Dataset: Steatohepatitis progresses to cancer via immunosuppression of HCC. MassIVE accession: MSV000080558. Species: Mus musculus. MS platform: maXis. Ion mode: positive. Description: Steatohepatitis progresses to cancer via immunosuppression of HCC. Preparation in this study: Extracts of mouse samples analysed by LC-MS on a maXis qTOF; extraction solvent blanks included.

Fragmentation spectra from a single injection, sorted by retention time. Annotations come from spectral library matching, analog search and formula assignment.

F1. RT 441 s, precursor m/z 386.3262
84.0800 : 36 C5H10N+, 85.0286 : 265 C4H5O2+, 85.1018 : 17 C6H13+, 87.0417 : 20, 123.1170 : 21 C9H15+,
130.0880 : 42, 133.1003 : 19 C10H13+, 136.1233 : 13, 137.0978 : 12, 147.1138 : 52,
152.0453 : 12, 173.0902 : 18, 208.2143 : 14, 215.1812 : 23, 241.2133 : 23,
243.1944 : 13 C14H27O3+, 243.2342 : 18, 249.1819 : 12, 292.8275 : 17, 325.2276 : 14,
327.2518 : 61 C19H35O4+ loss of C3H9N, 327.3048 : 15, 328.2748 : 13, 329.2473 : 12, 354.1567 : 13,
367.3368 : 18, 384.3116 : 127, 386.3272 : 999 C22H44NO4+ (precursor)
Annotation: Ion formula C22H44NO4+; adduct and structure open. Likely class: Fatty Acyls.

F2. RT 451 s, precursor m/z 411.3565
81.0695 : 49 C6H9+, 84.0813 : 403 C5H10N+, 85.0284 : 125 C4H5O2+, 95.0862 : 28 C7H11+, 97.1009 : 45 C7H13+,
111.1182 : 28, 130.0872 : 133 C6H12NO2+, 135.1186 : 22, 147.1135 : 62 C6H15N2O2+, 148.1230 : 24,
151.1575 : 22, 189.1334 : 18, 205.9832 : 23, 219.1765 : 25, 249.2198 : 20 C17H29O+,
261.2227 : 22, 265.2562 : 20, 267.2326 : 38 C17H31O2+, 347.3494 : 22, 348.3251 : 47 C23H42NO+ loss of CH5NO2,
351.2556 : 125, 352.2519 : 45, 353.2622 : 31, 396.3160 : 24, 397.3030 : 30,
406.7577 : 20, 409.1937 : 28, 411.3580 : 999 C24H47N2O3+ (precursor)
Annotation: Likely formula C24H46N2O3 ([M+H]+, ion C24H47N2O3+).

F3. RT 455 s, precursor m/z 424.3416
85.0283 : 138 C4H5O2+, 97.1028 : 6, 133.0992 : 7, 144.1026 : 15 C7H14NO2+, 365.2694 : 7 C22H37O4+ loss of C3H9N,
422.3254 : 48, 424.3424 : 999 C25H46NO4+ (precursor)
Annotation: Level 3: CAR 18:2 | C25H45NO4 | [M+H]+.

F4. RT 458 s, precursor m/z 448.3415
79.0515 : 18, 81.0698 : 23 C6H9+, 83.0849 : 8 C6H11+, 85.0285 : 104 C4H5O2+, 91.0534 : 11 C7H7+,
95.0847 : 23 C7H11+, 103.0389 : 13 C4H7O3+, 105.0687 : 13, 107.0869 : 11, 109.1007 : 24 C8H13+,
121.1008 : 25 C9H13+, 131.0893 : 8, 133.1025 : 29, 144.1008 : 30, 145.1047 : 9,
147.1159 : 14 C11H15+, 157.0531 : 22 C10H7NO+•, 159.1205 : 16, 161.1325 : 9 C12H17+, 163.1139 : 9,
165.0959 : 10, 165.1616 : 11, 166.0974 : 16, 171.1177 : 20 C13H15+, 185.1344 : 14,
229.1692 : 11, 446.3217 : 18, 448.3418 : 999 C27H46NO4+ (precursor)
Annotation: Fragments are those of a acylcarnitine. Mass fits CAR 20:4, C27H45NO4, as [M+H]+.

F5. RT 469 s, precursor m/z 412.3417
84.0788 : 15, 85.0281 : 310 C4H5O2+, 95.0825 : 28, 118.0877 : 16, 123.0668 : 15,
125.0968 : 15 C8H13O+, 130.0864 : 22 C6H12NO2+, 133.0500 : 13 C5H9O4+, 135.1187 : 14, 141.0926 : 15,
144.1042 : 31, 147.1140 : 17, 149.1341 : 14, 163.1112 : 13 C11H15O+, 191.1079 : 13 C12H15O2+,
251.2407 : 21, 353.2715 : 39, 374.2727 : 21, 377.2957 : 13, 393.3447 : 13,
395.2954 : 19, 397.3169 : 16, 410.1979 : 15, 410.3273 : 67, 410.3699 : 16,
410.4065 : 14, 412.3413 : 999 C24H46NO4+ (precursor)
Annotation: Ion formula C24H46NO4+; adduct and structure open.

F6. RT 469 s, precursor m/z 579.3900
131.0870 : 44, 133.1007 : 54 C10H13+, 135.1179 : 45 C10H15+, 141.0190 : 118 C6H5O4+, 145.1027 : 48,
147.1157 : 51, 149.1349 : 60, 159.0300 : 104 C6H7O5+, 161.1342 : 100, 201.1596 : 54,
203.1819 : 48, 205.1589 : 54 C14H21O+, 241.1961 : 92 C18H25+, 255.2105 : 66 C19H27+, 259.2047 : 102 C18H27O+,
273.2217 : 43 C19H29O+, 311.2379 : 72 C22H31O+, 367.3367 : 578 C27H43+, 368.3408 : 160, 383.3357 : 51,
385.3481 : 999 C27H45O+, 386.3480 : 281, 401.3417 : 63 C27H45O2+, 402.3416 : 51, 403.2848 : 141 C25H39O4+,
561.3774 : 64 C33H53O7+ loss of H2O, 577.3658 : 42, 577.4121 : 48
Annotation: Ion formula C33H55O8+; adduct and structure open.

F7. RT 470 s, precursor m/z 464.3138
130.0483 : 23, 142.0237 : 14, 155.0107 : 17 C3H8O5P+, 173.0240 : 18, 198.0517 : 33 C5H13NO5P+,
292.3008 : 333 C20H38N+, 293.3107 : 29, 296.2899 : 19, 310.3125 : 111 C20H40NO+, 311.3111 : 30,
313.2743 : 14, 327.2910 : 61, 390.2811 : 24, 423.2850 : 32, 446.3115 : 22,
447.3102 : 26, 450.2980 : 27, 462.3069 : 24, 464.3139 : 999 C23H47NO6P+ (precursor)
Annotation: Tentative: LPE O-18:2 (C23H46NO6P, [M+H]+).

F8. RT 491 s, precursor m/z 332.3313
91.0543 : 103 C7H7+, 92.0584 : 7, 240.2680 : 152 C16H34N+ loss of C7H8, 241.2738 : 24, 312.3243 : 13,
330.3361 : 14, 332.3313 : 999 C23H42N+ (precursor)
Annotation: Benzyl-dimethyl-tetradecylammonium, CCCCCCCCCCCCCC[N+](C)(C)Cc1ccccc1 or a close isomer (C23H42N, [M]+).
Possible structures for C23H42N [M]+ (probability): Benzyl-dimethyl-tetradecylammonium, CCCCCCCCCCCCCC[N+](C)(C)Cc1ccccc1: 96%; not listed: 4%

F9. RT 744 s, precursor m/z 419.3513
125.0598 : 44 C7H9O2+, 153.0550 : 752 C8H9O3+, 154.0603 : 33, 419.3519 : 999 C27H47O3+ (precursor)
Annotation: Likely formula C27H46O3 ([M+H]+, ion C27H47O3+).
Possible structures for C27H46O3 [M+H]+ (probability): CCCCCCCCCCCCCCCCCCCCC1=CC(=O)C=C(OC)C1=O (in silico): 8%; COc1c(O)cc(O)cc1CCC(C)CCCC(C)CCCC(C)CCC=C(C)C: 4%; not listed: 88%
